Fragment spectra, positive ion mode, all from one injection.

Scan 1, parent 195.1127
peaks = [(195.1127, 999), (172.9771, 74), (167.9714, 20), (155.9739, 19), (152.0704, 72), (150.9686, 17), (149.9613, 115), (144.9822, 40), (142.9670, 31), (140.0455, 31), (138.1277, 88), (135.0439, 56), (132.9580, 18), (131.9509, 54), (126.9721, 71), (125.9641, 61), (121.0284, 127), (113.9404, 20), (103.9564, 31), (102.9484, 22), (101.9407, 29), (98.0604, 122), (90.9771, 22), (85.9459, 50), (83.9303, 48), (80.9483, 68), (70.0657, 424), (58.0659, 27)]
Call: Ion formula C10H15N2O2+; adduct and structure open. (p = 0.91). RT 0.8 min.
Peaks: m/z 58.0659 C3H8N+ loss of C7H7NO2; m/z 70.0657 C4H8N+ loss of C6H7NO2; m/z 98.0604 C5H8NO+ loss of C5H7NO; m/z 121.0284 C7H5O2+ loss of C3H10N2; m/z 135.0439 C8H7O2+ loss of C2H8N2; m/z 152.0704 C8H10NO2+ loss of C2H5N; m/z 195.1127 C10H15N2O2+ precursor
Candidates for C10H14N2O2 [M+H]+, with the chance of each: O=C1C2CCCN2C(=O)C2CCCN12 (0.20); none of these (0.80)

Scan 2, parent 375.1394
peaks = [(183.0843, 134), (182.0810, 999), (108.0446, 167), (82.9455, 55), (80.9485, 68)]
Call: Ion formula C15H23N2O9+; adduct and structure open. This ion alone may not settle the call. (p = 0.92). RT 0.6 min.
Peaks: m/z 108.0446 C6H6NO+; m/z 182.0810 C9H12NO3+ loss of C6H11NO6

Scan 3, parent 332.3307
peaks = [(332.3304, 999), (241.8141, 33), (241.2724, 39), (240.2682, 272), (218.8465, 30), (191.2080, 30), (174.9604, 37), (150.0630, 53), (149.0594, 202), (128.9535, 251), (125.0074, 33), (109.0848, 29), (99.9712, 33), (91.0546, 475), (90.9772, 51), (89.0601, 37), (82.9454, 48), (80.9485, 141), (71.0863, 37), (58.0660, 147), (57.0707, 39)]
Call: Benzyl-dimethyl-tetradecylammonium, CCCCCCCCCCCCCC[N+](C)(C)Cc1ccccc1 or a close isomer (C23H42N, [M]+). (p = 0.97). RT 5.9 min.
Peaks: m/z 57.0707 C4H9+; m/z 58.0660 C3H8N+; m/z 71.0863 C5H11+; m/z 91.0546 C7H7+; m/z 240.2682 C16H34N+ loss of C7H8; m/z 332.3304 C23H42N+ precursor
Candidates for C23H42N [M]+, with the chance of each: Benzyl-dimethyl-tetradecylammonium, CCCCCCCCCCCCCC[N+](C)(C)Cc1ccccc1 (0.97); none of these (0.03)

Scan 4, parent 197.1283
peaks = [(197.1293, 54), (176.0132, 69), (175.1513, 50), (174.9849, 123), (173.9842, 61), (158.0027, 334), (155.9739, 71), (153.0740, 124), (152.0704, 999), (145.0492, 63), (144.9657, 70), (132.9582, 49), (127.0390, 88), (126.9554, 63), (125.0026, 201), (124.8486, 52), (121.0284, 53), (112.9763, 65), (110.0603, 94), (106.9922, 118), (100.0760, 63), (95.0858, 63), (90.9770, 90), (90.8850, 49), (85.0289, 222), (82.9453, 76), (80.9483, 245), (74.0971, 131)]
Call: Ion formula C10H17N2O2+; adduct and structure open. (p = 0.97). RT 0.7 min.
Peaks: m/z 74.0971 C4H12N+ loss of C6H5NO2; m/z 85.0289 C4H5O2+ loss of C6H12N2; m/z 95.0858 C7H11+ loss of C3H6N2O2; m/z 100.0760 C5H10NO+ loss of C5H7NO; m/z 110.0603 C6H8NO+ loss of C4H9NO; m/z 152.0704 C8H10NO2+ loss of C2H7N; m/z 197.1293 C10H17N2O2+ precursor
Candidates for C10H13NO2 [M+NH4]+, with the chance of each: phenacetin, CCOc1ccc(NC(C)=O)cc1 (0.21); none of these (0.79)

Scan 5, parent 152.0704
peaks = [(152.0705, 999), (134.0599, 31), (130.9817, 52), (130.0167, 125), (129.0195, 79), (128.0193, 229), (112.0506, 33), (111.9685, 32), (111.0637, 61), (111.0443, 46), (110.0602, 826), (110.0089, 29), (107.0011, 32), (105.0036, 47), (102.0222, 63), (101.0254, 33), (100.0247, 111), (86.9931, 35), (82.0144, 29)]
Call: Ion formula C8H10NO2+; adduct and structure open. Possibly formed in the source. (p = 1.00). RT 0.5 min.
Peaks: m/z 110.0602 C6H8NO+ loss of C2H2O; m/z 111.0443 C6H7O2+ loss of C2H3N; m/z 152.0705 C8H10NO2+ precursor

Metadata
Sample origin: Homo sapiens
MS platform: Q Exactive
Material: blood plasma
Dataset: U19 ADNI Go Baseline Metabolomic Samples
